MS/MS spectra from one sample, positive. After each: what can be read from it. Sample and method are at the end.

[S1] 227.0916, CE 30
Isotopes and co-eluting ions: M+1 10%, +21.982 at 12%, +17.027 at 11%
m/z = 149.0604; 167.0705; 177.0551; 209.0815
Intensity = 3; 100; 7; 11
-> C11H15O5+; most likely C11H14O5 as [M+H]+. No structure assigned. (p = 0.89). Retention time: 8.1 min.
Annotated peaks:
  167.0705: C9H11O3+ (loss of C2H4O2)
  177.0551: C10H9O3+ (loss of CH6O2)
  209.0815: C11H13O4+ (loss of H2O)

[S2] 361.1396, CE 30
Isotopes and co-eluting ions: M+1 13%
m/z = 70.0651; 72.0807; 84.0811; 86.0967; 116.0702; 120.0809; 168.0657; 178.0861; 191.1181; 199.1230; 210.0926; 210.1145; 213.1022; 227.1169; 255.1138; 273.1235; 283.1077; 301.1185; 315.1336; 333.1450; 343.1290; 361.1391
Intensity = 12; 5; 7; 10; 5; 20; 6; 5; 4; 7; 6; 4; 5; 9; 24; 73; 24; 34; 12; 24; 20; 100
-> C18H21N2O6+; most likely C18H20N2O6 as [M+H]+. No structure assigned. (p = 0.93). Retention time: 8.1 min.
Possible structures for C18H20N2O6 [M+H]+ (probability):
  CC1=C(CCC(=O)O)C(=Cc2[nH]c(C=O)c(C)c2CCC(=O)O)NC1=O (in silico), p=9%
  Cc1c(-c2[nH]c(C=O)c(CCC(=O)O)c2C)[nH]c(C=O)c1CCC(=O)O (in silico), p=3%
  Cc1c(C=O)[nH]c(-c2[nH]c(C=O)c(C)c2CCC(=O)O)c1CCC(=O)O (in silico), p=3%
  other, p=85%
Annotated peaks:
  70.0651: C4H8N+
  72.0807: C4H10N+
  84.0811: C5H10N+
  86.0967: C5H12N+
  116.0702: C5H10NO2+
  120.0809: C8H10N+
  168.0657: C8H10NO3+
  178.0861: C10H12NO2+
  191.1181: C11H15N2O+
  199.1230: C13H15N2+
  213.1022: C13H13N2O+
  255.1138: C15H15N2O2+
  273.1235: C15H17N2O3+ (loss of C3H4O3)
  283.1077: C16H15N2O3+ (loss of C2H6O3)
  301.1185: C16H17N2O4+ (loss of C2H4O2)
  315.1336: C17H19N2O4+ (loss of CH2O2)
  333.1450: C17H21N2O5+ (loss of CO)
  343.1290: C18H19N2O5+ (loss of H2O)
  361.1391: C18H21N2O6+ precursor

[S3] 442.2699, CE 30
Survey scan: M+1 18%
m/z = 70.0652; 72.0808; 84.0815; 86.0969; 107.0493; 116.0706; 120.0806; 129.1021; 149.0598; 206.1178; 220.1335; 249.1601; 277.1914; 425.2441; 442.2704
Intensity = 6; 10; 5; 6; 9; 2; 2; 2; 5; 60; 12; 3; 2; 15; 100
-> The ion is C25H36N3O4+. Likely class: Phenols. (p = 0.94). Retention time: 8.1 min.
Possible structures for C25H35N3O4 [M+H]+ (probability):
  NCCCCN(CCCNC(=O)CCc1ccc(O)cc1)C(=O)CCc1ccc(O)cc1 (in silico), p=4%
  NCCCN(CCCCNC(=O)CCc1ccc(O)cc1)C(=O)CCc1ccc(O)cc1 (in silico), p=4%
  O=C(CCc1ccc(O)cc1)NCCCCNCCCNC(=O)CCc1ccc(O)cc1 (in silico), p=3%
  other, p=89%
Annotated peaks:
  70.0652: C4H8N+
  72.0808: C4H10N+
  84.0815: C5H10N+
  86.0969: C5H12N+
  107.0493: C7H7O+
  149.0598: C9H9O2+
  206.1178: C12H16NO2+
  220.1335: C13H18NO2+
  249.1601: C14H21N2O2+
  277.1914: C16H25N2O2+
  425.2441: C25H33N2O4+ (loss of NH3)
  442.2704: C25H36N3O4+ precursor

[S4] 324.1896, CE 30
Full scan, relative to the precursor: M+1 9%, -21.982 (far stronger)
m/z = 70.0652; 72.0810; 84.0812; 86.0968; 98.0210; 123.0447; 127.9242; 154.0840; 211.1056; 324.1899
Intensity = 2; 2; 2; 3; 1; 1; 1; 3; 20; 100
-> C14H27N3NaO4+; most likely C14H27N3O4 as [M+Na]+. No structure assigned. (p = 0.96). Retention time: 8.1 min.
Annotated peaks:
  70.0652: C4H8N+
  72.0810: C4H10N+
  84.0812: C5H10N+
  86.0968: C5H12N+
  98.0210: C2H5NNaO2+
  123.0447: C7H7O2+
  154.0840: C6H13NNaO2+
  211.1056: C8H16N2NaO3+
  324.1899: C14H27N3NaO4+ precursor

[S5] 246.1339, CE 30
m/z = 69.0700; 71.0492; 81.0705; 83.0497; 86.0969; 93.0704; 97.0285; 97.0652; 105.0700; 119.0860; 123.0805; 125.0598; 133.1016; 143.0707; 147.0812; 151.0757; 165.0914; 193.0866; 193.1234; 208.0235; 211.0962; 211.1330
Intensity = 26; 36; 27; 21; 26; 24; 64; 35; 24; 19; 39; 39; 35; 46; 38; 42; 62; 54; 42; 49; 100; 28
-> The ion is C11H20NO5+. (p = 0.99). Retention time: 8.1 min.
Annotated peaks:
  69.0700: C5H9+
  71.0492: C4H7O+
  81.0705: C6H9+
  83.0497: C5H7O+
  93.0704: C7H9+
  97.0285: C5H5O2+
  97.0652: C6H9O+
  105.0700: C8H9+
  119.0860: C9H11+
  123.0805: C8H11O+
  125.0598: C7H9O2+
  133.1016: C10H13+
  143.0707: C7H11O3+
  147.0812: C10H11O+ (loss of CH9NO4)
  151.0757: C9H11O2+ (loss of C2H9NO3)
  165.0914: C10H13O2+ (loss of CH7NO3)
  193.0866: C11H13O3+ (loss of 2 H2O + NH3)
  211.0962: C11H15O4+ (loss of H2O + NH3)

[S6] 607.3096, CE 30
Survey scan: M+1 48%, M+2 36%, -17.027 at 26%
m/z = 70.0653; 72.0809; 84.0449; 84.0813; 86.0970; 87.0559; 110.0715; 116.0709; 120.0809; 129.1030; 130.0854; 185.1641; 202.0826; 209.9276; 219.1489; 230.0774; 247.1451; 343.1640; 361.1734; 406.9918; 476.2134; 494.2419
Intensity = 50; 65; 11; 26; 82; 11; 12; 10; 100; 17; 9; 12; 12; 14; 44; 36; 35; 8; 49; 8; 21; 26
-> C28H43N6O9+; most likely C28H42N6O9 as [M+H]+. No structure assigned. (p = 0.93). Retention time: 8.1 min.
Possible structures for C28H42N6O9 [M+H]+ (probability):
  CCC(C)C(NC(=O)C(CC(=O)O)NC(=O)C(CC(N)=O)NC(=O)C(NC(=O)C(N)Cc1ccccc1)C(C)C)C(=O)O (in silico), p=7%
  CC(C)CC(NC(=O)C(CC(=O)O)NC(=O)C(CC(N)=O)NC(=O)C(NC(=O)C(N)Cc1ccccc1)C(C)C)C(=O)O (in silico), p=4%
  other, p=89%
Annotated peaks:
  70.0653: C4H8N+
  72.0809: C4H10N+
  84.0449: C4H6NO+
  84.0813: C5H10N+
  86.0970: C5H12N+
  87.0559: C3H7N2O+
  110.0715: C5H8N3+
  116.0709: C5H10NO2+
  120.0809: C8H10N+
  129.1030: C6H13N2O+
  185.1641: C10H21N2O+
  202.0826: C7H12N3O4+
  219.1489: C13H19N2O+
  230.0774: C8H12N3O5+
  247.1451: C14H19N2O2+
  361.1734: C16H27NO8+•
  476.2134: C22H30N5O7+
  494.2419: C26H32N5O5+

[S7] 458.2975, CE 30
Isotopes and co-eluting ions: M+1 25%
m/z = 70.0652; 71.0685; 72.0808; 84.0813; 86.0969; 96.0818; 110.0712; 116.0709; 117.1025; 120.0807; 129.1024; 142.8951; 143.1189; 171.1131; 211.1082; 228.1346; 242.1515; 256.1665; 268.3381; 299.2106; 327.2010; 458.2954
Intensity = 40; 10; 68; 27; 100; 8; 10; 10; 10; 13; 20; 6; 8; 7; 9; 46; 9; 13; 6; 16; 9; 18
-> C21H40N5O6+; most likely C21H39N5O6 as [M+H]+. No structure assigned. (p = 0.92). Retention time: 8.1 min.
Annotated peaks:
  70.0652: C4H8N+
  72.0808: C4H10N+
  84.0813: C5H10N+
  86.0969: C5H12N+
  96.0818: C6H10N+
  110.0712: C5H8N3+
  116.0709: C5H10NO2+
  117.1025: C5H13N2O+
  120.0807: C8H10N+
  129.1024: C6H13N2O+
  143.1189: C7H15N2O+
  171.1131: C8H15N2O2+
  211.1082: C10H15N2O3+
  228.1346: C10H18N3O3+
  256.1665: C12H22N3O3+
  458.2954: C21H40N5O6+ precursor

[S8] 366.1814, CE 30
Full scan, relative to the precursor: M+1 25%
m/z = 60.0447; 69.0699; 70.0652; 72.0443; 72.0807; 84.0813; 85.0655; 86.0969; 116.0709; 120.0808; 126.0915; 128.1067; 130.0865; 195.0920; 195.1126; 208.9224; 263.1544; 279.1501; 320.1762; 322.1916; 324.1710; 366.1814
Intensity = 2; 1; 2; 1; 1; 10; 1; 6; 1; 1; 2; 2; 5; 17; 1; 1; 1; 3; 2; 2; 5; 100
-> C21H24N3O3+; most likely C21H23N3O3 as [M+H]+. No structure assigned. (p = 0.83). Retention time: 8.2 min.
Possible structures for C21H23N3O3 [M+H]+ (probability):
  CC(=O)NC(CCCCNc1c2ccccc2nc2ccccc12)C(=O)O (in silico), p=20%
  other, p=80%
Annotated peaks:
  60.0447: C2H6NO+
  70.0652: C4H8N+
  72.0443: C3H6NO+
  84.0813: C5H10N+
  85.0655: C5H9O+
  86.0969: C5H12N+
  116.0709: C5H10NO2+
  126.0915: C7H12NO+
  128.1067: C7H14NO+
  130.0865: C6H12NO2+
  195.0920: C13H11N2+
  195.1126: C10H15N2O2+
  263.1544: C18H19N2+
  279.1501: C18H19N2O+ (loss of C3H5NO2)
  320.1762: C20H22N3O+ (loss of CH2O2)
  322.1916: C20H24N3O+ (loss of CO2)
  324.1710: C19H22N3O2+ (loss of C2H2O)
  366.1814: C21H24N3O3+ precursor

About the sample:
Acquired on: Thermo Q Exactive Orbitrap
Run type: pooled QC
Run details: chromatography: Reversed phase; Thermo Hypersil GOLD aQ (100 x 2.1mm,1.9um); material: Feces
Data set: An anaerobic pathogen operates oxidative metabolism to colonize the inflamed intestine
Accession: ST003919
